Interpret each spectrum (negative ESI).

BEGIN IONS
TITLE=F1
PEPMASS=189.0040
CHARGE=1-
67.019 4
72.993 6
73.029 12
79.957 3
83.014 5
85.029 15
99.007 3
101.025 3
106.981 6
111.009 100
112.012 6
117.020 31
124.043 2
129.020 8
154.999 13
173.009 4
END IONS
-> Ion C6H5O7-, likely [M-H]- of C6H6O7; structure open. Estimated probability 0.83. Retention time: 48 s. Energy setting: 15.
Chance of each structure for C6H6O7 [M-H]-: 2-[3-(carboxymethyl)-4-oxodioxetan-3-yl]acetic acid, O=C(O)CC1(CC(=O)O)OOC1=O (0.19) | 5-hydroxy-3,7-dioxodioxepane-5-carboxylic acid, O=C1CC(O)(C(=O)O)CC(=O)OO1 (0.14) | 3-(carboxymethyl)-5-oxodioxolane-3-carboxylic acid, O=C(O)CC1(C(=O)O)CC(=O)OO1 (0.06) | 2-[(4S)-4-hydroxy-3,6-dioxodioxan-4-yl]acetic acid, O=C(O)CC1(O)CC(=O)OOC1=O (0.05) | none of these (0.56)
Peak formulas, by exact mass: 117.020 C4H5O4- (loss of C2O3) | 111.009 C5H3O3- (loss of CH2O4) | 83.014 C4H3O2- | 73.029 C3H5O2- | 72.993 C2HO3-

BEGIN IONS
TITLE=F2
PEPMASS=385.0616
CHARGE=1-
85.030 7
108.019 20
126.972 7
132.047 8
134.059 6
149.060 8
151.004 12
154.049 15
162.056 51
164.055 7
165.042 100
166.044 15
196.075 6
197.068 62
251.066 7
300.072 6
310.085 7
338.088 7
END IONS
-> Composition C12H10N8NaO6-; not identified further. This ion alone may not settle the call. Estimated probability 0.96. Retention time: 107 s. Energy setting: 15.
Peak formulas, by exact mass: 85.030 C4H5O2-

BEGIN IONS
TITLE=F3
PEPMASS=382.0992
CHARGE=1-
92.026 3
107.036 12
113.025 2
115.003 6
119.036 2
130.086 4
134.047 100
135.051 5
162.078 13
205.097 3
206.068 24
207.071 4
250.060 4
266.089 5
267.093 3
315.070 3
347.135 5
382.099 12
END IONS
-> Level 3: C14H17N5O8 | [M-H]- | S-N6-succinyladenosine or isomer | C1(n2cnc3c(NC(CC(=O)O)C(=O)O)ncnc32)OC(CO)C(O)C1O. Belongs to Nucleosides, nucleotides, and analogues / Purine nucleosides. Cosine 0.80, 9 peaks. Retention time: 112 s. Energy setting: 15.
Peak formulas, by exact mass: 382.099 C14H16N5O8- precursor | 250.060 C9H8N5O4- | 206.068 C8H8N5O2- | 115.003 C4H3O4-

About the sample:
Instrument: Waters SYNAPT G2-S
